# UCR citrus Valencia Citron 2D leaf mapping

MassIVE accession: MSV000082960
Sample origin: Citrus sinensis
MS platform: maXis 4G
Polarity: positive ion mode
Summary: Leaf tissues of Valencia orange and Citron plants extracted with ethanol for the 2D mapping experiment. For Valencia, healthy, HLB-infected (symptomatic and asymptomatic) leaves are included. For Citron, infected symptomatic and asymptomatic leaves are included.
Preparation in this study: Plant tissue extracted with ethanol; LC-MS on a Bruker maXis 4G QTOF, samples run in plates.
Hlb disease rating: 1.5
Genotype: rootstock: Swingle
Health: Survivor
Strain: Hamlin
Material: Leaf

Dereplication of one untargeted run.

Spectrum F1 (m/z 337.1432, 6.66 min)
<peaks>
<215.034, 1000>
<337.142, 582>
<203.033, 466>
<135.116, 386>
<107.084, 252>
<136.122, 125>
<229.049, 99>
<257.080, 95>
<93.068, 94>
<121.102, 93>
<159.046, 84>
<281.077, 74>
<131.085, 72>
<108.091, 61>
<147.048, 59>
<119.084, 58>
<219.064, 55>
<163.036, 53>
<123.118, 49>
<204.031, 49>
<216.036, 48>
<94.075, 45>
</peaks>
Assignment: Composition C21H21O4+; not identified further.
Peak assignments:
107.084: C8H11+
121.102: C9H13+
123.118: C9H15+
131.085: C10H11+
135.116: C10H15+
203.033: C11H7O4+ loss of C10H14
215.034: C12H7O4+ loss of C9H14
219.064: C12H11O4+ loss of C9H10
229.049: C13H9O4+ loss of C8H12
257.080: C15H13O4+ loss of C6H8
337.142: C21H21O4+ precursor

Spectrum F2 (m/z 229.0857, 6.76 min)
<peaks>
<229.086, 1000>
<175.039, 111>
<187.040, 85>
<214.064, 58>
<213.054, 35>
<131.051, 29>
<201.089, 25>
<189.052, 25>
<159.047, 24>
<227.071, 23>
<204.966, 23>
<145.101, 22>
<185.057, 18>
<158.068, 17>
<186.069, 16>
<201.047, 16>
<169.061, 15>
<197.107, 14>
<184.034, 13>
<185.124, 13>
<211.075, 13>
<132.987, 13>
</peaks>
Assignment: Composition C14H13O3+; not identified further.
Peak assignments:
145.101: C11H13+ loss of C3O3
175.039: C10H7O3+ loss of C4H6
187.040: C11H7O3+ loss of C3H6
201.089: C13H13O2+ loss of CO
211.075: C14H11O2+ loss of H2O
213.054: C13H9O3+ loss of CH4
229.086: C14H13O3+ precursor
Structure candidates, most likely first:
Seselin, CC1(C)C=Cc2c(ccc3ccc(=O)oc23)O1 as [M+H]+ (0.24)
Marmesin, CC(C)(O)C1Cc2cc3ccc(=O)oc3cc2O1 as [M+H-H2O]+ (0.09)
2-prop-1-en-2-yl-2,3-dihydrofuro[2,3-g]chromen-6-one, C=C(C)C1Cc2cc3oc(=O)ccc3cc2O1 as [M+H]+ (0.08)
not listed (0.59)

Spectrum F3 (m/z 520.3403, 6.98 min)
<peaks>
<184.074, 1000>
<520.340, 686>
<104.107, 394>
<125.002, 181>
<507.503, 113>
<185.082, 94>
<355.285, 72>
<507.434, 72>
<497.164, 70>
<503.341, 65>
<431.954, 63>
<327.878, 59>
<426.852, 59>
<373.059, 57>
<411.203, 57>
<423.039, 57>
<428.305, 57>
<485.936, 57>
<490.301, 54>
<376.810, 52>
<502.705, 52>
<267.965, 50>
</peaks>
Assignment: Lipid: LPC 18:2 (C26H50NO7P, [M+H]+). The chain is known only by its carbons and double bonds.
Peak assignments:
104.107: C5H14NO+
184.074: C5H15NO4P+
185.082: C9H13O4+
355.285: C21H39O4+ loss of C5H12NO3P
520.340: C26H51NO7P+ precursor

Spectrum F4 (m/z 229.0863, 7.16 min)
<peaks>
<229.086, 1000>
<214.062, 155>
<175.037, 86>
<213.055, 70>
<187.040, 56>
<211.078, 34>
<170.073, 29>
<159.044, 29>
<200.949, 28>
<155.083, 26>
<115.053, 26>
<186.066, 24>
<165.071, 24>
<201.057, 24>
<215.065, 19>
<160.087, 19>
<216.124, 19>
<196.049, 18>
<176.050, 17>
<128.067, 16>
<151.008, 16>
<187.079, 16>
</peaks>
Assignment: Composition C14H13O3+; not identified further.
Peak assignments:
115.053: C9H7+ loss of C5H6O3
159.044: C10H7O2+ loss of C4H6O
165.071: C13H9+ loss of CH2O2 + H2O
187.040: C11H7O3+ loss of C3H6
213.055: C13H9O3+ loss of CH4
229.086: C14H13O3+ precursor
Structure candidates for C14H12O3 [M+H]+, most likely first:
Seselin, CC1(C)C=Cc2c(ccc3ccc(=O)oc23)O1 (0.24)
not listed (0.76)

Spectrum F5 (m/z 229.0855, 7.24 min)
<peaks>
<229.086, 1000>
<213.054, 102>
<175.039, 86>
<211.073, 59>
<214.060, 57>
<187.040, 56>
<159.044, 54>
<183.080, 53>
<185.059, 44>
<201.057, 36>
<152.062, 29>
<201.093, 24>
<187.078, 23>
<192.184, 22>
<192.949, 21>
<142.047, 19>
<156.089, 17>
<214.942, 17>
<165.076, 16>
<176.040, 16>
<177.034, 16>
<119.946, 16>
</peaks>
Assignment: Composition C14H13O3+; not identified further.
Peak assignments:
159.044: C10H7O2+ loss of C4H6O
175.039: C10H7O3+ loss of C4H6
183.080: C13H11O+ loss of CH2O2
185.059: C12H9O2+ loss of C2H4O
187.040: C11H7O3+ loss of C3H6
201.093: C13H13O2+ loss of CO
211.073: C14H11O2+ loss of H2O
213.054: C13H9O3+ loss of CH4
229.086: C14H13O3+ precursor

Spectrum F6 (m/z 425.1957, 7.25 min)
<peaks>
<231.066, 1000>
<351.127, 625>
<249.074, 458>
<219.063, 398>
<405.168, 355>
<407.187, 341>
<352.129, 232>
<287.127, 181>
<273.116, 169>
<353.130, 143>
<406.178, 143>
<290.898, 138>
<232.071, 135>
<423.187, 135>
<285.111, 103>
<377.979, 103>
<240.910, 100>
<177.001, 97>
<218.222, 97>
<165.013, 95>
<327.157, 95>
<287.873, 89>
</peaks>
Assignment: Composition C25H29O6+; not identified further.
Peak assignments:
231.066: C13H11O4+ loss of C12H18O2
249.074: C13H13O5+ loss of C12H16O
285.111: C17H17O4+ loss of C8H12O2
287.127: C17H19O4+ loss of C8H10O2
327.157: C20H23O4+ loss of C5H6O2
407.187: C25H27O5+ loss of H2O

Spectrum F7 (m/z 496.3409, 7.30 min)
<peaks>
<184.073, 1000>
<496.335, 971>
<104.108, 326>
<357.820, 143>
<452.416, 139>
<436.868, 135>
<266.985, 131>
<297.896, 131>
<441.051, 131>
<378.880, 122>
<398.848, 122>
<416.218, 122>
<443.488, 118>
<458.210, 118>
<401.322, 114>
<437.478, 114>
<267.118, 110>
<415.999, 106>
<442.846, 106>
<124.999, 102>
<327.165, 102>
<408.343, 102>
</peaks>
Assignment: Fragments are those of a lysophosphatidylcholine. Mass fits LPC 16:0, C24H50NO7P, as [M+H]+.
Peak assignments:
104.108: C5H14NO+
124.999: C2H6O4P+
184.073: C5H15NO4P+
496.335: C24H51NO7P+ precursor

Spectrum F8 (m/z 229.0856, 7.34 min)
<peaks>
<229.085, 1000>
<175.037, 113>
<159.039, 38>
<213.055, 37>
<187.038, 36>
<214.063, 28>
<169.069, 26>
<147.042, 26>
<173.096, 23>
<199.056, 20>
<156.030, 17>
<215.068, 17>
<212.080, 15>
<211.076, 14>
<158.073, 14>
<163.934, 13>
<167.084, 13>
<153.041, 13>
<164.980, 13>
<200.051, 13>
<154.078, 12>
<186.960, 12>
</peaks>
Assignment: Composition C14H13O3+; not identified further.
Peak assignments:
167.084: C13H11+ loss of CH2O3
173.096: C12H13O+ loss of C2O2
175.037: C10H7O3+ loss of C4H6
187.038: C11H7O3+ loss of C3H6
211.076: C14H11O2+ loss of H2O
213.055: C13H9O3+ loss of CH4
215.068: C13H11O3+ loss of CH2
229.085: C14H13O3+ precursor
Structure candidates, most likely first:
Marmesin, CC(C)(O)C1Cc2cc3ccc(=O)oc3cc2O1 as [M+H-H2O]+ (0.24)
Seselin, CC1(C)C=Cc2c(ccc3ccc(=O)oc23)O1 as [M+H]+ (0.11)
not listed (0.65)

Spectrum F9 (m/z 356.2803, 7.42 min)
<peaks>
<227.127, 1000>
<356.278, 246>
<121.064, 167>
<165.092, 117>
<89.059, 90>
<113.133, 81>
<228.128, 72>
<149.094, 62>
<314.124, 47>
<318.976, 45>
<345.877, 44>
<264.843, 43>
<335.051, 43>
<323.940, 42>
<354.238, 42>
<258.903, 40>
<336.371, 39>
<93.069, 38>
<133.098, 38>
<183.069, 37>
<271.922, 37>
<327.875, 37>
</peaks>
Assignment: Composition C20H38NO4+; not identified further.
Peak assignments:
113.133: C8H17+
121.064: C8H9O+
149.094: C10H13O+
165.092: C10H13O2+ loss of C10H25NO2
227.127: C12H19O4+ loss of C8H19N
356.278: C20H38NO4+ precursor

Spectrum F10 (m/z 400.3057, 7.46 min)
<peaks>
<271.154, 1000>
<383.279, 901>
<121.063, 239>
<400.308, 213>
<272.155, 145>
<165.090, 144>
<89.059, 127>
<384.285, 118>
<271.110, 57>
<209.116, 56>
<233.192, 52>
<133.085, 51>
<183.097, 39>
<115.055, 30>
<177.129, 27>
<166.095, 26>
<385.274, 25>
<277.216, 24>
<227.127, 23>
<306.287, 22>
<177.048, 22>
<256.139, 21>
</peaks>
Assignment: Composition C22H42NO5+; not identified further. Likely class: Benzene and substituted derivatives.
Peak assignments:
121.063: C8H9O+
165.090: C10H13O2+
209.116: C12H17O3+ loss of C10H25NO2
271.154: C14H23O5+ loss of C8H19N
383.279: C22H39O5+ loss of NH3
400.308: C22H42NO5+ precursor

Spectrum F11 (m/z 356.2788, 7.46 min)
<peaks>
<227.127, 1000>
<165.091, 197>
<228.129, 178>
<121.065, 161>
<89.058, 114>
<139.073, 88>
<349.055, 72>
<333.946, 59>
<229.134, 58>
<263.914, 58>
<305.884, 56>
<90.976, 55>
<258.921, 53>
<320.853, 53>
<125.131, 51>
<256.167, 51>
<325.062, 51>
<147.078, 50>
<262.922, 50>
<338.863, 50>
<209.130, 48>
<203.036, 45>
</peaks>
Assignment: Composition C20H38NO4+; not identified further.
Peak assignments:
121.065: C8H9O+
125.131: C9H17+
165.091: C10H13O2+ loss of C10H25NO2
227.127: C12H19O4+ loss of C8H19N

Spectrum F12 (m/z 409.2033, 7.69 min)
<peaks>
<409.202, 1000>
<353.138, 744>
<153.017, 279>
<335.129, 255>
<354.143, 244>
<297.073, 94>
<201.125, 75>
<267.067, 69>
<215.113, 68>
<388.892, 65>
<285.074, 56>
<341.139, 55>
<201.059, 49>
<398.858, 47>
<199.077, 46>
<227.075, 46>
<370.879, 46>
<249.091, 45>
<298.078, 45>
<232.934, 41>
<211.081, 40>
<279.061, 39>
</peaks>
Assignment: Likely formula C25H28O5 ([M+H]+, ion C25H29O5+).
Peak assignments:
153.017: C7H5O4+
199.077: C13H11O2+
201.125: C14H17O+
249.091: C17H13O2+ loss of C8H16O3
267.067: C16H11O4+ loss of C9H18O
285.074: C16H13O5+ loss of C9H16
297.073: C17H13O5+ loss of C8H16
335.129: C21H19O4+ loss of C4H10O
341.139: C20H21O5+ loss of C5H8
353.138: C21H21O5+ loss of C4H8
409.202: C25H29O5+ precursor
Structure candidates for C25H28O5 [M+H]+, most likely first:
Abyssinone V, CC(C)=CCc1cc(C2CC(=O)c3c(O)cc(O)cc3O2)cc(CC=C(C)C)c1O (0.36)
CC(C)=CCc1cc(C2CC(=O)c3c(O)cc(O)cc3O2)cc2c1OC(C)(C)CC2 (0.05)
not listed (0.59)
